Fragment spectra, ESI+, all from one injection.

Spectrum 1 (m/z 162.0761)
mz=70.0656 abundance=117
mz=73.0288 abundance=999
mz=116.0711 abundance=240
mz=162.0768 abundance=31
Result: The ion is C6H12NO4+. Estimated probability 0.99. Retention time: 370 s. Energy setting: 35.
Fragment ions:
  162.0768 precursor
  116.0711 C5H10NO2+ (loss of CH2O2)
  73.0288 C3H5O2+ (loss of C3H7NO2)
  70.0656 C4H8N+ (loss of C2H4O4)

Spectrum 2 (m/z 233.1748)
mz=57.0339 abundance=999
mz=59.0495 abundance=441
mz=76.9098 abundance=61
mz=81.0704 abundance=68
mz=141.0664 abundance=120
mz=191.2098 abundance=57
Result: The ion is C12H25O4+. Estimated probability 0.98. Retention time: 372 s. Energy setting: 35.
Fragment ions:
  81.0704 C6H9+ (loss of C6H16O4)
  59.0495 C3H7O+ (loss of C9H18O3)
  57.0339 C3H5O+ (loss of C9H20O3)
Structure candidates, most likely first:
  C=CCOCC(C)OCC(C)OCC(C)O as [M+H]+ (0.05)
  Tetrapropylene glycol, CC(O)COC(C)COC(C)COC(C)CO as [M+H-H2O]+ (0.05)
  not listed (0.90)

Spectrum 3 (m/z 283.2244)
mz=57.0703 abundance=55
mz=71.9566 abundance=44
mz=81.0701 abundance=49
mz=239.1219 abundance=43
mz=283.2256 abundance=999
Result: C15H32NaO3+; most likely C15H32O3 as [M+Na]+. No structure assigned. Likely class: Organooxygen compounds. Another ion of the same compound would help confirm this. Estimated probability 0.90. Retention time: 372 s. Energy setting: 35.
Fragment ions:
  283.2256 precursor
  81.0701 C6H9+
  57.0703 C4H9+

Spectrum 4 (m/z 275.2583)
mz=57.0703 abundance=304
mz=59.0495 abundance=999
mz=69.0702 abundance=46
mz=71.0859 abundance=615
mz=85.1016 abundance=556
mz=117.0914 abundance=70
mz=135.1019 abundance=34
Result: C16H35O3+; most likely C16H34O3 as [M+H]+. No structure assigned. Estimated probability 0.99. Retention time: 373 s. Energy setting: 35.
Fragment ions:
  117.0914 C6H13O2+ (loss of C10H22O)
  85.1016 C6H13+ (loss of C10H22O3)
  71.0859 C5H11+
  69.0702 C5H9+
  59.0495 C3H7O+
  57.0703 C4H9+
Structure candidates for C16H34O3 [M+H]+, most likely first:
  1-(1-decoxypropan-2-yloxy)propan-2-ol, CCCCCCCCCCOCC(C)OCC(C)O (0.11)
  CC(C)CCCC(C)CCOCC(C)OCC(C)O (in silico) (0.08)
  not listed (0.81)

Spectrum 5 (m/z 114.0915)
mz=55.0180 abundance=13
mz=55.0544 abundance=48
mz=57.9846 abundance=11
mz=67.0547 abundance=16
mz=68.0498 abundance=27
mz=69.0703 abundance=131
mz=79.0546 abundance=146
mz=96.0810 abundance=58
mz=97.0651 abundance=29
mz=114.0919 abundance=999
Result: The ion is C6H12NO+. Estimated probability 1.00. Retention time: 373 s. Energy setting: 35.
Fragment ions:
  114.0919 precursor
  97.0651 C6H9O+ (loss of NH3)
  96.0810 C6H10N+ (loss of H2O)
  79.0546 C6H7+ (loss of H2O + NH3)
  69.0703 C5H9+ (loss of CH3NO)
  68.0498 C4H6N+ (loss of C2H6O)
  67.0547 C5H7+ (loss of CH5NO)
  55.0544 C4H7+ (loss of C2H5NO)
  55.0180 C3H3O+ (loss of C3H9N)

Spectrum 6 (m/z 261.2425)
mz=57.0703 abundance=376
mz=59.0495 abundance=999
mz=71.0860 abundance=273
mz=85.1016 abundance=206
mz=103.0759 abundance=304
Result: C15H33O3+; most likely C15H32O3 as [M+H]+. No structure assigned. Estimated probability 0.97. Retention time: 374 s. Energy setting: 35.
Fragment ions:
  103.0759 C5H11O2+ (loss of C10H22O)
  85.1016 C6H13+ (loss of C9H20O3)
  71.0860 C5H11+ (loss of C10H22O3)
  59.0495 C3H7O+
  57.0703 C4H9+
Structure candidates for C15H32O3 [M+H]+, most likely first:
  1-[2-(2-methoxyethoxy)ethoxy]decane, CCCCCCCCCCOCCOCCOC (0.45)
  not listed (0.55)

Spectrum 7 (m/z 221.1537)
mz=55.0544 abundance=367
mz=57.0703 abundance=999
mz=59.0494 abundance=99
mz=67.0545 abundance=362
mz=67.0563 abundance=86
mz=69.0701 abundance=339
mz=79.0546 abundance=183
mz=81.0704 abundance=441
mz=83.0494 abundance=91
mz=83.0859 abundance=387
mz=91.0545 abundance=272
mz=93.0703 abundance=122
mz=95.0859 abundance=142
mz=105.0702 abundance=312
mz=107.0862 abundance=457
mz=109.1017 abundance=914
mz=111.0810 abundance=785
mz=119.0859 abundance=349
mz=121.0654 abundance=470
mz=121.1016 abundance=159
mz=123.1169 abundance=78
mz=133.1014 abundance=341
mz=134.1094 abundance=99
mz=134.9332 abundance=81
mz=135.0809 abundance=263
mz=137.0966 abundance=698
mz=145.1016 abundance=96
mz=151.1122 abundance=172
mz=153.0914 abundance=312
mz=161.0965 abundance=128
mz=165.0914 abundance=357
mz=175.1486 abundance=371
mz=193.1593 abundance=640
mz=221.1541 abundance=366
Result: The ion is C14H21O2+. Estimated probability 1.00. Retention time: 374 s. Energy setting: 35.
Fragment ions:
  221.1541 precursor
  193.1593 C13H21O+ (loss of CO)
  175.1486 C13H19+ (loss of CH2O2)
  165.0914 C10H13O2+ (loss of C4H8)
  161.0965 C11H13O+ (loss of C3H8O)
  153.0914 C9H13O2+ (loss of C5H8)
  151.1122 C10H15O+ (loss of C4H6O)
  145.1016 C11H13+ (loss of C3H8O2)
  137.0966 C9H13O+ (loss of C5H8O)
  135.0809 C9H11O+ (loss of C5H10O)
  133.1014 C10H13+ (loss of C4H8O2)
  123.1169 C9H15+ (loss of C5H6O2)
  121.1016 C9H13+ (loss of C5H8O2)
  121.0654 C8H9O+ (loss of C6H12O)
  119.0859 C9H11+ (loss of C5H10O2)
  111.0810 C7H11O+ (loss of C7H10O)
  109.1017 C8H13+ (loss of C6H8O2)
  107.0862 C8H11+ (loss of C6H10O2)
  105.0702 C8H9+ (loss of C6H12O2)
  95.0859 C7H11+ (loss of C7H10O2)
  93.0703 C7H9+ (loss of C7H12O2)
  91.0545 C7H7+ (loss of C7H14O2)
  83.0859 C6H11+ (loss of C8H10O2)
  83.0494 C5H7O+ (loss of C9H14O)
  81.0704 C6H9+ (loss of C8H12O2)
  79.0546 C6H7+ (loss of C8H14O2)
  69.0701 C5H9+ (loss of C9H12O2)
  67.0545 C5H7+ (loss of C9H14O2)
  59.0494 C3H7O+ (loss of C11H14O)
  57.0703 C4H9+ (loss of C10H12O2)
  55.0544 C4H7+ (loss of C10H14O2)

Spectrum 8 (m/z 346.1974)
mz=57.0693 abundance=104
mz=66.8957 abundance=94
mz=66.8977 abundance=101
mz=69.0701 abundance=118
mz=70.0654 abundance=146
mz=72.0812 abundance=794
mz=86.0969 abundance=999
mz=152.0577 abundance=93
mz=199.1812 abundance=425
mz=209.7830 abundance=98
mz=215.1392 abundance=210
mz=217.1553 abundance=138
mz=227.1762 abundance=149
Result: C15H28N3O6+; most likely C15H27N3O6 as [M+H]+. No structure assigned. Estimated probability 0.96. Retention time: 374 s. Energy setting: 35.
Fragment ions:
  227.1762 C12H23N2O2+ (loss of C3H5NO4)
  217.1553 C10H21N2O3+ (loss of C5H7NO3)
  215.1392 C10H19N2O3+ (loss of C5H9NO3)
  199.1812 C11H23N2O+ (loss of C4H5NO5)
  86.0969 C5H12N+
  72.0812 C4H10N+
  70.0654 C4H8N+
  69.0701 C5H9+
  57.0693 C4H9+

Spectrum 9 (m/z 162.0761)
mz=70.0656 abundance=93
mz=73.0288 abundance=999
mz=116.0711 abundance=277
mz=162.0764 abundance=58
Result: The ion is C6H12NO4+. Estimated probability 0.99. Retention time: 375 s. Energy setting: 35.
Fragment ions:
  162.0764 precursor
  116.0711 C5H10NO2+ (loss of CH2O2)
  73.0288 C3H5O2+ (loss of C3H7NO2)
  70.0656 C4H8N+ (loss of C2H4O4)

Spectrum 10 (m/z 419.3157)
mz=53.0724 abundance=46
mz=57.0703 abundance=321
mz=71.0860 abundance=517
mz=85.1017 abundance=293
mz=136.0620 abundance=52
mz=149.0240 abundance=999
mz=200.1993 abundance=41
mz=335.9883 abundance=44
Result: Formula C26H42O4 ([M+H]+), rings plus double bonds: 6. No structure assigned. Retention time: 376 s. Energy setting: 35.
Fragment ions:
  149.0240 C8H5O3+
  85.1017 C6H13+
  71.0860 C5H11+
  57.0703 C4H9+

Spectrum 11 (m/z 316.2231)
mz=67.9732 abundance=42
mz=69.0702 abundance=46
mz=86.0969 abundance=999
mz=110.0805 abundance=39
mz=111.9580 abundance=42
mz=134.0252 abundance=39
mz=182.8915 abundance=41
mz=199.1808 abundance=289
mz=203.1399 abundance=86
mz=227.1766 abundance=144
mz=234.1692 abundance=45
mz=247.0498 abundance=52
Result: C15H30N3O4+; most likely C15H29N3O4 as [M+H]+. No structure assigned. Likely class: Polypeptides. Estimated probability 0.98. Retention time: 376 s. Energy setting: 35.
Fragment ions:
  227.1766 C12H23N2O2+ (loss of C3H7NO2)
  203.1399 C9H19N2O3+ (loss of C6H11NO)
  199.1808 C11H23N2O+ (loss of C4H7NO3)
  86.0969 C5H12N+
  69.0702 C5H9+
Structure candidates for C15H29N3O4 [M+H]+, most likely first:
  Ile-Ile-Ala, CCC(C)C(N)C(=O)NC(C(=O)NC(C)C(=O)O)C(C)CC (0.09)
  Leu-Leu-Ala, CC(C)CC(N)C(=O)NC(CC(C)C)C(=O)NC(C)C(=O)O (0.06)
  Ile-Leu-Ala, CCC(C)C(N)C(=O)NC(CC(C)C)C(=O)NC(C)C(=O)O (0.06)
  Leu-Ile-Ala, CCC(C)C(NC(=O)C(N)CC(C)C)C(=O)NC(C)C(=O)O (0.05)
  not listed (0.74)

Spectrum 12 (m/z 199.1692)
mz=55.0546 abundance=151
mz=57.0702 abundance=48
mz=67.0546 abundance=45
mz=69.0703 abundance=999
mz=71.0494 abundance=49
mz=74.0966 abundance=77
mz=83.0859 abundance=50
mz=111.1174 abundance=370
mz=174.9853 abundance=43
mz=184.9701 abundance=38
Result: The ion is C12H23O2+. Estimated probability 1.00. Retention time: 377 s. Energy setting: 35.
Fragment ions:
  111.1174 C8H15+ (loss of C4H8O2)
  83.0859 C6H11+ (loss of C6H12O2)
  71.0494 C4H7O+ (loss of C8H16O)
  69.0703 C5H9+ (loss of C7H14O2)
  67.0546 C5H7+ (loss of C7H16O2)
  57.0702 C4H9+ (loss of C8H14O2)
  55.0546 C4H7+ (loss of C8H16O2)

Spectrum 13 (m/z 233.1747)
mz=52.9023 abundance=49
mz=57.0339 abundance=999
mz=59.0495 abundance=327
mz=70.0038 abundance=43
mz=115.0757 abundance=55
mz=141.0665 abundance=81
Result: The ion is C12H25O4+. Estimated probability 0.98. Retention time: 377 s. Energy setting: 35.
Fragment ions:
  115.0757 C6H11O2+ (loss of C6H14O2)
  59.0495 C3H7O+ (loss of C9H18O3)
  57.0339 C3H5O+ (loss of C9H20O3)
Structure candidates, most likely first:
  C=CCOCC(C)OCC(C)OCC(C)O as [M+H]+ (0.05)
  Tetrapropylene glycol, CC(O)COC(C)COC(C)COC(C)CO as [M+H-H2O]+ (0.05)
  not listed (0.90)

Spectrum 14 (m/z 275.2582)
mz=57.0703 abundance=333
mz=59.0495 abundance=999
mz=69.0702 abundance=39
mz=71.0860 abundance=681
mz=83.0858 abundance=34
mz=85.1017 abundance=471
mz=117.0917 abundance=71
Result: C16H35O3+; most likely C16H34O3 as [M+H]+. No structure assigned. Estimated probability 0.99. Retention time: 378 s. Energy setting: 35.
Fragment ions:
  117.0917 C6H13O2+ (loss of C10H22O)
  85.1017 C6H13+ (loss of C10H22O3)
  71.0860 C5H11+
  59.0495 C3H7O+
  57.0703 C4H9+
Structure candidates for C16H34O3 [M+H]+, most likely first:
  1-(1-decoxypropan-2-yloxy)propan-2-ol, CCCCCCCCCCOCC(C)OCC(C)O (0.11)
  CC(C)CCCC(C)CCOCC(C)OCC(C)O (in silico) (0.08)
  not listed (0.81)

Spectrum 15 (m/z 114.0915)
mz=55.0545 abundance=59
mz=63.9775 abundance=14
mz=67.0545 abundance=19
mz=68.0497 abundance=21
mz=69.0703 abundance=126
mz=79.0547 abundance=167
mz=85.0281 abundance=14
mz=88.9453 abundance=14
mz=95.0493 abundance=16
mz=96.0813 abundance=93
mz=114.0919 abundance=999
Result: The ion is C6H12NO+. Estimated probability 1.00. Retention time: 379 s. Energy setting: 35.
Fragment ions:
  114.0919 precursor
  96.0813 C6H10N+ (loss of H2O)
  79.0547 C6H7+ (loss of H2O + NH3)
  69.0703 C5H9+ (loss of CH3NO)
  68.0497 C4H6N+ (loss of C2H6O)
  67.0545 C5H7+ (loss of CH5NO)
  55.0545 C4H7+ (loss of C2H5NO)

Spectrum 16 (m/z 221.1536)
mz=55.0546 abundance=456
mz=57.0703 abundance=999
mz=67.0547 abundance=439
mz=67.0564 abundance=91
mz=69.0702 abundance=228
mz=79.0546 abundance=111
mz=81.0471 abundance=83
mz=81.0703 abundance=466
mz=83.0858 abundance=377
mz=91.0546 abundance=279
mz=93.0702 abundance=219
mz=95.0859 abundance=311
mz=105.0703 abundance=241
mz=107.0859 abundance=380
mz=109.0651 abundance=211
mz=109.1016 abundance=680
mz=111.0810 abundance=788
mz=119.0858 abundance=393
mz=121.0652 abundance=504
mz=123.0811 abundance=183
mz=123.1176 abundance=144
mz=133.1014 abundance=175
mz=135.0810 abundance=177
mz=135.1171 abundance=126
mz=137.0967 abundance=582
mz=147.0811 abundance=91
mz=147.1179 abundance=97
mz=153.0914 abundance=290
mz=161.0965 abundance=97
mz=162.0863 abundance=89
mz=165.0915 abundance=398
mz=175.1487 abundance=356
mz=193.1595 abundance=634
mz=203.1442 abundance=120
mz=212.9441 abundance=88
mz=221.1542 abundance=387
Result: The ion is C14H21O2+. Estimated probability 1.00. Retention time: 379 s. Energy setting: 35.
Fragment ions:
  221.1542 precursor
  203.1442 C14H19O+ (loss of H2O)
  193.1595 C13H21O+ (loss of CO)
  175.1487 C13H19+ (loss of CH2O2)
  165.0915 C10H13O2+ (loss of C4H8)
  161.0965 C11H13O+ (loss of C3H8O)
  153.0914 C9H13O2+ (loss of C5H8)
  147.1179 C11H15+ (loss of C3H6O2)
  147.0811 C10H11O+ (loss of C4H10O)
  137.0967 C9H13O+ (loss of C5H8O)
  135.1171 C10H15+ (loss of C4H6O2)
  135.0810 C9H11O+ (loss of C5H10O)
  133.1014 C10H13+ (loss of C4H8O2)
  123.1176 C9H15+ (loss of C5H6O2)
  123.0811 C8H11O+ (loss of C6H10O)
  121.0652 C8H9O+ (loss of C6H12O)
  119.0858 C9H11+ (loss of C5H10O2)
  111.0810 C7H11O+ (loss of C7H10O)
  109.1016 C8H13+ (loss of C6H8O2)
  109.0651 C7H9O+ (loss of C7H12O)
  107.0859 C8H11+ (loss of C6H10O2)
  105.0703 C8H9+ (loss of C6H12O2)
  95.0859 C7H11+ (loss of C7H10O2)
  93.0702 C7H9+ (loss of C7H12O2)
  91.0546 C7H7+ (loss of C7H14O2)
  83.0858 C6H11+ (loss of C8H10O2)
  81.0703 C6H9+ (loss of C8H12O2)
  79.0546 C6H7+ (loss of C8H14O2)
  69.0702 C5H9+ (loss of C9H12O2)
  67.0547 C5H7+ (loss of C9H14O2)
  57.0703 C4H9+ (loss of C10H12O2)
  55.0546 C4H7+ (loss of C10H14O2)

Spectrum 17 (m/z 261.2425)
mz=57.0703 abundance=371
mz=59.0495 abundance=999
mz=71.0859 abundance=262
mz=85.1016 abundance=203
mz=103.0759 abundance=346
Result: C15H33O3+; most likely C15H32O3 as [M+H]+. No structure assigned. Estimated probability 0.97. Retention time: 381 s. Energy setting: 35.
Fragment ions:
  103.0759 C5H11O2+ (loss of C10H22O)
  85.1016 C6H13+ (loss of C9H20O3)
  71.0859 C5H11+ (loss of C10H22O3)
  59.0495 C3H7O+
  57.0703 C4H9+
Structure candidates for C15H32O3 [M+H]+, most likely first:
  1-[2-(2-methoxyethoxy)ethoxy]decane, CCCCCCCCCCOCCOCCOC (0.45)
  not listed (0.55)

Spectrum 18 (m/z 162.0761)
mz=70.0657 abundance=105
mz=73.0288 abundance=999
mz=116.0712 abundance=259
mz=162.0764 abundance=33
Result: The ion is C6H12NO4+. Estimated probability 0.99. Retention time: 381 s. Energy setting: 35.
Fragment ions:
  162.0764 precursor
  116.0712 C5H10NO2+ (loss of CH2O2)
  73.0288 C3H5O2+ (loss of C3H7NO2)
  70.0657 C4H8N+ (loss of C2H4O4)

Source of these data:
Organism or sample type: Vibrio cholerae
MS platform: Thermo Fusion Orbitrap
Method: rp pos
Strain: N16961 background
Material: bacterial cells
Run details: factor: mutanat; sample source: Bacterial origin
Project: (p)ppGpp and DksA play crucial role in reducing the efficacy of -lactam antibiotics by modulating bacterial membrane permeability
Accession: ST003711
